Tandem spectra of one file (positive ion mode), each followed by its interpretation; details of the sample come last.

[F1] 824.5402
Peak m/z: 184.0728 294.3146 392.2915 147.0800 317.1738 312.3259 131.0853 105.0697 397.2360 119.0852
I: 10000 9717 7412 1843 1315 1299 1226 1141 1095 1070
The ion is C45H79NO10P+. Class: Glycerophospholipids. tR 32.4 min.
Annotated peaks: 105.0697 C8H9+; 119.0852 C9H11+; 131.0853 C10H11+; 147.0800 C10H11O+; 184.0728 C5H15NO4P+; 294.3146 C20H40N+; 312.3259 C20H42NO+; 317.1738 C19H25O4+; 392.2915 C20H43NO4P+; 397.2360 C25H33O4+

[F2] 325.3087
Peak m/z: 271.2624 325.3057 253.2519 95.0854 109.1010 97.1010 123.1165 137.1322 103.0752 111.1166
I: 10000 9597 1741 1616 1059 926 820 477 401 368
The ion is C21H41O2+. tR 35.1 min.
Annotated peaks: 95.0854 C7H11+; 97.1010 C7H13+; 103.0752 C5H11O2+; 109.1010 C8H13+; 123.1165 C9H15+; 137.1322 C10H17+; 253.2519 C17H33O+; 271.2624 C17H35O2+; 325.3057 C21H41O2+ (precursor)
Structure candidates, most likely first: cyclobutyl heptadecanoate, CCCCCCCCCCCCCCCCC(=O)OC1CCC1 as [M+H]+ 0.18; CCCCCCCCCCCCCCCCC(=O)OC(C)C(C)O as [M+H-H2O]+ 0.03; none of these 0.79

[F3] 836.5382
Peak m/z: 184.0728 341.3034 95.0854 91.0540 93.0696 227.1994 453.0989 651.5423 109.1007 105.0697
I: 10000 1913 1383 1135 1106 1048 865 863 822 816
Likely formula C46H78NO10P ([M+H]+, ion C46H79NO10P+). Class: Glycerophospholipids. tR 35.7 min.
Annotated peaks: 91.0540 C7H7+; 93.0696 C7H9+; 95.0854 C7H11+; 105.0697 C8H9+; 109.1007 C8H13+; 184.0728 C5H15NO4P+; 227.1994 C14H27O2+; 341.3034 C21H41O3+

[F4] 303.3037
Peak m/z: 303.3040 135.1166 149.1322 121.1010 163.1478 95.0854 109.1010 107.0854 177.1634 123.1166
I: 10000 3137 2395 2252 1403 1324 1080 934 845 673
The ion is C22H39+. tR 36.8 min.
Annotated peaks: 95.0854 C7H11+; 107.0854 C8H11+; 109.1010 C8H13+; 121.1010 C9H13+; 123.1166 C9H15+; 135.1166 C10H15+; 149.1322 C11H17+; 163.1478 C12H19+; 177.1634 C13H21+; 303.3040 C22H39+ (precursor)
Structure candidates for C22H38 [M+H]+, most likely first: CCC=CCC=CCC=CCC=CCCCCCCCCC (in silico) 0.11; none of these 0.89

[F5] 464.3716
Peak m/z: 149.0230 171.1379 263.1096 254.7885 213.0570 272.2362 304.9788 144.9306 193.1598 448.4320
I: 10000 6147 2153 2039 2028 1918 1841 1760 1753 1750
The ion is C28H50NO4+. Class: Benzene and substituted derivatives. tR 38.3 min.
Annotated peaks: 149.0230 C8H5O3+; 171.1379 C10H19O2+; 272.2362 C19H30N+
Structure candidates for C28H46O4 [M+NH4]+, most likely first: Didecyl phthalate, CCCCCCCCCCOC(=O)c1ccccc1C(=O)OCCCCCCCCCC 0.18; none of these 0.82

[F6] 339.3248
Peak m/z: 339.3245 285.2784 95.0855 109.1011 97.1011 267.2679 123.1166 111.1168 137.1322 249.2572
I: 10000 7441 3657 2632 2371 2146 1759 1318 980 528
The ion is C22H43O2+. tR 39.5 min.
Annotated peaks: 95.0855 C7H11+; 97.1011 C7H13+; 109.1011 C8H13+; 111.1168 C8H15+; 123.1166 C9H15+; 137.1322 C10H17+; 249.2572 C18H33+; 267.2679 C18H35O+; 285.2784 C18H37O2+; 339.3245 C22H43O2+ (precursor)

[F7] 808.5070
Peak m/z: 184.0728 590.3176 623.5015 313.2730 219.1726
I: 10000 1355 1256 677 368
Likely formula C44H74NO10P ([M+H]+, ion C44H75NO10P+). Class: Glycerophospholipids. tR 42.8 min.
Annotated peaks: 184.0728 C5H15NO4P+; 313.2730 C19H37O3+

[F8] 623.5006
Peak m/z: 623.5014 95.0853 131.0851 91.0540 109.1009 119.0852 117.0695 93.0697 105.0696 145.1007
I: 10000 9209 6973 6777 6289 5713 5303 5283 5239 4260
The ion is C41H67O4+. Class: Glycerolipids. tR 43.2 min.
Annotated peaks: 91.0540 C7H7+; 93.0697 C7H9+; 95.0853 C7H11+; 105.0696 C8H9+; 109.1009 C8H13+; 117.0695 C9H9+; 119.0852 C9H11+; 131.0851 C10H11+; 145.1007 C11H13+; 623.5014 C41H67O4+ (precursor)

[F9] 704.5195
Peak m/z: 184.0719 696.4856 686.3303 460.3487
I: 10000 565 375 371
Fragments are those of a phosphatidylcholine. Mass fits PC 30:1, C38H74NO8P, as [M+H]+. tR 44.7 min.
Annotated peaks: 184.0719 C9H12O4+•

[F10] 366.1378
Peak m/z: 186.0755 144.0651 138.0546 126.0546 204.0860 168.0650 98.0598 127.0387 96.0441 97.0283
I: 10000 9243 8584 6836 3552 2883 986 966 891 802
The ion is C14H24NO10+. Class: Organooxygen compounds. tR 45.3 min.
Annotated peaks: 96.0441 C5H6NO+; 97.0283 C5H5O2+; 98.0598 C5H8NO+; 126.0546 C6H8NO2+; 127.0387 C6H7O3+; 138.0546 C7H8NO2+; 144.0651 C6H10NO3+; 168.0650 C8H10NO3+; 186.0755 C8H12NO4+; 204.0860 C8H14NO5+

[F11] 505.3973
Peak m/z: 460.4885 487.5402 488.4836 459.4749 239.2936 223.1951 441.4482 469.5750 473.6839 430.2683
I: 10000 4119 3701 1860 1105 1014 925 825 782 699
No annotation. tR 45.7 min.

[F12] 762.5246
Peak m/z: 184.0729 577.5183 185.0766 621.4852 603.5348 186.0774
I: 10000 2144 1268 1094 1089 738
Likely formula C40H76NO10P ([M+H]+, ion C40H77NO10P+). Class: Glycerophospholipids. tR 51.0 min.
Annotated peaks: 184.0729 C5H15NO4P+; 577.5183 C37H69O4+; 603.5348 C39H71O4+; 621.4852 C34H70O7P+

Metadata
Source: Mus musculus
Instrument: LTQ Orbitrap Velos
Run details: material: brain cortex; time: 2 days; treatment: mock (PBS); method: LC-MS/MS lipidomics, positive mode, C18 150 mm; strain: C57BL/6J; extract: MPLEx chloroform/methanol, lipid phase
Project: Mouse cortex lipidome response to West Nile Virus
Tags: omics, lipidomics, WNV
Repository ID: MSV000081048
